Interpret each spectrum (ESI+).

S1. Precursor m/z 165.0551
(91.0547, 1000) [C7H7+]|(119.0491, 969) [C8H7O+]|(147.0443, 420) [C9H7O2+]|(84.9596, 209)|(65.0403, 120)|(120.0535, 102)|(148.0460, 80)|(123.0435, 65)|(92.0620, 46)|(107.0494, 45) [C7H7O+]
What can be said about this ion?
The ion is C9H9O3+. Likely class: Cinnamic acids and derivatives. RT = 3.0 min

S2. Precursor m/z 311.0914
(247.0756, 1000) [C17H11O2+]|(248.0794, 190)|(237.0913, 139) [C16H13O2+]|(219.0807, 135) [C16H11O+]|(265.0862, 124) [C17H13O3+]|(107.0494, 116) [C7H7O+]|(145.0649, 71) [C10H9O+]|(311.0926, 59) [C18H15O5+ precursor]|(221.0959, 47) [C16H13O+]|(275.0709, 45) [C18H11O3+]|(211.0750, 41) [C14H11O2+]|(249.0895, 40)|(191.0865, 37)|(121.0284, 36)|(231.0812, 33)|(147.0437, 33)|(220.0853, 30)
Which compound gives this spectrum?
The ion is C18H15O5+. RT = 3.5 min

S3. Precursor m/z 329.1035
(247.0758, 1000) [C17H11O2+]|(237.0921, 375) [C16H13O2+]|(265.0857, 363) [C17H13O3+]|(267.1002, 196)|(107.0497, 187) [C7H7O+]|(219.0815, 183) [C16H11O+]|(248.0793, 132)|(263.0729, 126)|(245.0680, 105)|(145.0652, 102) [C10H9O+]|(225.0901, 101)|(221.0947, 96)|(266.0880, 87)|(227.0578, 79)|(249.0894, 77)|(209.0940, 69)|(312.2527, 60)|(191.0849, 59)|(231.0798, 55)|(293.0801, 49) [C18H13O4+]|(238.0938, 46)|(275.0693, 45)
What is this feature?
The ion is C18H17O6+. Another ion of the same compound would help confirm this. RT = 3.6 min

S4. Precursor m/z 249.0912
(231.0809, 1000) [C17H11O+]|(203.0855, 350) [C16H11+]|(202.0778, 263) [C16H10+•]|(221.0960, 259) [C16H13O+]|(249.0910, 222) [C17H13O2+ precursor]|(232.0849, 195)|(206.0733, 76)|(235.0757, 68) [C16H11O2+]|(204.0901, 67)|(219.0800, 60) [C16H11O+]|(207.0809, 59) [C15H11O+]|(193.1017, 54) [C15H13+]|(178.0779, 45)|(247.0761, 42)|(222.0992, 40)|(220.0877, 32)
Annotation?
The ion is C17H13O2+. RT = 3.6 min

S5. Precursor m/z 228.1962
(95.0858, 1000) [C7H11+]|(81.0703, 591) [C6H9+]|(109.1012, 356) [C8H13+]|(67.0550, 260) [C5H7+]|(131.0015, 107)|(107.0864, 95) [C8H11+]|(93.0692, 92) [C7H9+]|(119.0861, 86) [C9H11+]|(123.1164, 79) [C9H15+]|(133.1029, 79)|(91.0549, 78) [C7H7+]|(83.0858, 77) [C6H11+]|(155.0393, 60)|(123.0801, 54) [C8H11O+]|(133.0181, 53)|(157.0159, 53)
What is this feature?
The ion is C13H26NO2+. RT = 5.0 min

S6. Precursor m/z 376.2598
(376.2595, 1000) [C21H34N3O3+ precursor]|(302.1869, 325) [C17H24N3O2+]|(292.2022, 253) [C16H26N3O2+]|(209.1284, 194) [C11H17N2O2+]|(293.1885, 174) [C19H23N3+•]|(275.1760, 107) [C16H23N2O2+]|(218.1293, 103) [C12H16N3O+]|(208.1451, 56) [C11H18N3O+]|(303.1914, 54)|(294.1884, 43)|(219.1149, 28)|(126.0555, 27) [C6H8NO2+]|(358.2495, 23) [C21H32N3O2+]|(125.0697, 22)|(210.1138, 20) [C11H16NO3+]|(276.1795, 18)|(343.2248, 13)|(274.1885, 13)|(191.1174, 11)
What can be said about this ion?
The ion is C21H34N3O3+. Likely class: Benzene and substituted derivatives. RT = 5.5 min

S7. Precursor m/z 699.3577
(699.3571, 1000) [C38H45F2N8O3+ precursor]|(537.3026, 64)|(181.0835, 46)|(538.3107, 38)|(123.0804, 37) [C8H11O+]|(437.1982, 36)|(341.1519, 32)|(209.0779, 31)|(697.3786, 30)|(164.0747, 29)|(311.1391, 29)|(123.0411, 28)|(407.2550, 27)|(195.0975, 27) [C12H13F2+]|(197.0782, 27)|(287.0688, 27)
What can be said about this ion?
C38H45F2N8O3+ fits the precursor and fragments; [M+H]+ of C38H44F2N8O3. Structure not assigned. RT = 5.9 min

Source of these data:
Species: Rhinoceros unicornis
Mass spectrometer: maXis
Study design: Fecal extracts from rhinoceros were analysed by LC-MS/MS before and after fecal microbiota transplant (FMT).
Preparation in this study: Fecal samples extracted with standard methanol extraction; Bruker maXis Impact QTOF, C18 reversed-phase UHPLC, positive polarity LC-MS/MS.
Material: feces
Method: maXis C18 UHPLC positive
Extract: methanol
Dataset: SD Zoo - Rhino FMT - Maxis
MassIVE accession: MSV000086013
